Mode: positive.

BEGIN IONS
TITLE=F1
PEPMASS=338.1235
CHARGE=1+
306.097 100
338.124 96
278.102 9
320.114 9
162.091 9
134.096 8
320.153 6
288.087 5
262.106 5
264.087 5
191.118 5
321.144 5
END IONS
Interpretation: The ion is C16H20NO7+. Confidence 1.00. It comes off at 3.5 min.
Peaks: 134.096 = C9H12N+; 162.091 = C10H12NO+; 264.087 = C13H14NO5+; 278.102 = C14H16NO5+; 288.087 = C15H14NO5+; 306.097 = C15H16NO6+; 338.124 = precursor

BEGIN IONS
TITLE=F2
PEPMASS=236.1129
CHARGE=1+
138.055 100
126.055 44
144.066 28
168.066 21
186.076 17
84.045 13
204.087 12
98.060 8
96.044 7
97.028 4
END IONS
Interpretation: Neutral formula C9H17NO6 ([M+H]+); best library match Methyl 2-acetamido-2-deoxy-beta-D-glucopyranoside, SMILES COC1OC(CO)C(O)C(O)C1NC(C)=O. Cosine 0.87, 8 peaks. It comes off at 0.8 min.
Peaks: 84.045 = C4H6NO+; 96.044 = C5H6NO+; 126.055 = C6H8NO2+; 138.055 = C7H8NO2+; 144.066 = C6H10NO3+; 168.066 = C8H10NO3+; 186.076 = C8H12NO4+; 204.087 = C8H14NO5+ HexNAc oxonium

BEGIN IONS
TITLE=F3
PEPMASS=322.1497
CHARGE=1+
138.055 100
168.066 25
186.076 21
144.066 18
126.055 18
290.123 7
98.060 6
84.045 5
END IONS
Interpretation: C13H24NO8+; most likely C13H23NO8 as [M+H]+. No structure assigned. Confidence 0.99. It comes off at 2.0 min.
Chance of each structure for C13H23NO8 [M+H]+: COC(=O)C(C)OC1C(O)C(CO)OC(OC)C1NC(C)=O (0.30); CC(=O)NC1C(OCCCCC(=O)O)OC(CO)C(O)C1O (0.03); other (0.67)
Peaks: 84.045 = C4H6NO+; 98.060 = C5H8NO+; 126.055 = C6H8NO2+; 138.055 = C7H8NO2+; 144.066 = C6H10NO3+; 168.066 = C8H10NO3+; 186.076 = C8H12NO4+; 290.123 = C12H20NO7+

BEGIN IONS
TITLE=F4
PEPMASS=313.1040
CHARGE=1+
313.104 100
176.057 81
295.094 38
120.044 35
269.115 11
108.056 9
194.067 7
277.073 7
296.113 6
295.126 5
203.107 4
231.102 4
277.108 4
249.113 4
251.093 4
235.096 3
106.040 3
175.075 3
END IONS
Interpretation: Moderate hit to Pteroic acid, Nc1nc(=O)c2nc(CNc3ccc(C(=O)O)cc3)cnc2[nH]1; C14H12N6O3 as [M+H]+. The formula is firmer than the structure. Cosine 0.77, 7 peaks. It comes off at 3.5 min.
Peaks: 106.040 = C5H4N3+; 108.056 = C5H6N3+; 120.044 = C7H6NO+; 176.057 = C7H6N5O+; 194.067 = C7H8N5O2+; 269.115 = C13H13N6O+; 295.094 = C14H11N6O2+; 313.104 = precursor

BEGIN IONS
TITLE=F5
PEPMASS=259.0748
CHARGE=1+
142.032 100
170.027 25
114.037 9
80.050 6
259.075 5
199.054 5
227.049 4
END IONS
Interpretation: C10H15N2O4S+; most likely C10H14N2O4S as [M+H]+. No structure assigned. Likely class: Carboxylic acids and derivatives. Confidence 0.98. It comes off at 3.5 min.
Peaks: 80.050 = C5H6N+; 114.037 = C5H8NS+; 142.032 = C6H8NOS+; 170.027 = C7H8NO2S+; 199.054 = C8H11N2O2S+; 227.049 = C9H11N2O3S+; 259.075 = precursor

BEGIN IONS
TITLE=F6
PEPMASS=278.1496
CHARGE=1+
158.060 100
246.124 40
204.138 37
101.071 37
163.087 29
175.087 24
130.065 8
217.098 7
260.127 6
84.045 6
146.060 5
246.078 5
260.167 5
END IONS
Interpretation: Ion formula probably C14H20N3O3+. Confidence 0.54. It comes off at 3.0 min.
Peaks: 84.045 = C4H6NO+; 101.071 = C4H9N2O+; 130.065 = C9H8N+; 146.060 = C9H8NO+; 158.060 = C10H8NO+; 163.087 = C9H11N2O+; 175.087 = C10H11N2O+; 204.138 = C13H18NO+; 217.098 = C12H13N2O2+; 246.124 = C13H16N3O2+

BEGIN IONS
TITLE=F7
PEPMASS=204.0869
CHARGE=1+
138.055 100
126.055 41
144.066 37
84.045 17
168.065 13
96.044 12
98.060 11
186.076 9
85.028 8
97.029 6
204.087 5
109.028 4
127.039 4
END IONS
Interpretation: Neutral formula C8H15NO6 ([M+H-H2O]+); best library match N-acetylglucosamine, SMILES CC(O)=NC1C(O)OC(CO)C(O)C1O. The spectrum does not separate it from N-Acetyl-D-Mannosamine (CC(=O)NC(C=O)C(O)C(O)C(O)CO). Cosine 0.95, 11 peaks. It comes off at 0.7 min.
Peaks: 84.045 = C4H6NO+; 96.044 = C5H6NO+; 97.029 = C5H5O2+; 98.060 = C5H8NO+; 109.028 = C6H5O2+; 126.055 = C6H8NO2+; 127.039 = C6H7O3+; 138.055 = C7H8NO2+; 144.066 = C6H10NO3+; 168.065 = C8H10NO3+; 186.076 = C8H12NO4+; 204.087 = precursor

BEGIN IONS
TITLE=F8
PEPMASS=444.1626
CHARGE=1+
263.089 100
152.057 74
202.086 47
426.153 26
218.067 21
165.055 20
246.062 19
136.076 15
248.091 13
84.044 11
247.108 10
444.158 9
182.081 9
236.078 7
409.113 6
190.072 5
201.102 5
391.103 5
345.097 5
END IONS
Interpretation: C19H22N7O6+; most likely C19H21N7O6 as [M+H]+. No structure assigned. Likely class: Carboxylic acids and derivatives. Confidence 0.95. It comes off at 2.5 min.
Peaks: 84.044 = C4H6NO+; 136.076 = C8H10NO+; 152.057 = C5H6N5O+; 165.055 = C9H9O3+; 182.081 = C9H12NO3+; 201.102 = C12H13N2O+; 202.086 = C12H12NO2+; 218.067 = C9H8N5O2+; 236.078 = C9H10N5O3+; 246.062 = C10H8N5O3+; 247.108 = C13H15N2O3+; 248.091 = C13H14NO4+; 263.089 = C10H11N6O3+; 426.153 = C19H20N7O5+; 444.158 = precursor

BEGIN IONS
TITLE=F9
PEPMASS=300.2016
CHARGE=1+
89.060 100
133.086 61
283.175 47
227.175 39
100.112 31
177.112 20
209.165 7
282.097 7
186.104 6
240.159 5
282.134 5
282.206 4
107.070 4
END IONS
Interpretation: The ion is C12H30NO7+. Confidence 1.00. It comes off at 3.0 min.
Peaks: 89.060 = C4H9O2+; 107.070 = C4H11O3+; 133.086 = C6H13O3+; 283.175 = C12H27O7+

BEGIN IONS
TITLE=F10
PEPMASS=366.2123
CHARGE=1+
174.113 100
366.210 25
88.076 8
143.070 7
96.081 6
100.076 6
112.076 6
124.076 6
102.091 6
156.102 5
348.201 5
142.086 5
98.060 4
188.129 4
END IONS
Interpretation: The ion is C16H32NO8+. Confidence 0.97. It comes off at 2.4 min.
Peaks: 88.076 = C4H10NO+; 96.081 = C6H10N+; 98.060 = C5H8NO+; 100.076 = C5H10NO+; 102.091 = C5H12NO+; 112.076 = C6H10NO+; 124.076 = C7H10NO+; 142.086 = C7H12NO2+; 143.070 = C7H11O3+; 156.102 = C8H14NO2+; 174.113 = C8H16NO3+; 188.129 = C9H18NO3+; 348.201 = C16H30NO7+; 366.210 = precursor

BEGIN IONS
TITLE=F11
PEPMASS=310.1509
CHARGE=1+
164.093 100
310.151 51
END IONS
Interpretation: The ion is C13H20N5O4+. Confidence 0.99. It comes off at 3.1 min.
Peaks: 164.093 = C7H10N5+; 310.151 = precursor

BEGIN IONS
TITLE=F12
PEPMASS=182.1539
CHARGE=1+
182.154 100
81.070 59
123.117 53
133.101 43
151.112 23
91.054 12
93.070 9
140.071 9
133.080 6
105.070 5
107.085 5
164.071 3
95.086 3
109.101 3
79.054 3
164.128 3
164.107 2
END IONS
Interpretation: The ion is C11H20NO+. Confidence 1.00. It comes off at 2.5 min.
Peaks: 79.054 = C6H7+; 81.070 = C6H9+; 91.054 = C7H7+; 93.070 = C7H9+; 95.086 = C7H11+; 105.070 = C8H9+; 107.085 = C8H11+; 109.101 = C8H13+; 123.117 = C9H15+; 133.101 = C10H13+; 151.112 = C10H15O+; 182.154 = precursor

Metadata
Source given for the study: environmental samples
Instrument: Q Exactive
Method: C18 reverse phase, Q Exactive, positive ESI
Extract: solid phase extraction (PPL), methanol
Material: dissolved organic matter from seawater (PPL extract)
Title: Lab ETNP 2017 and 2018
MassIVE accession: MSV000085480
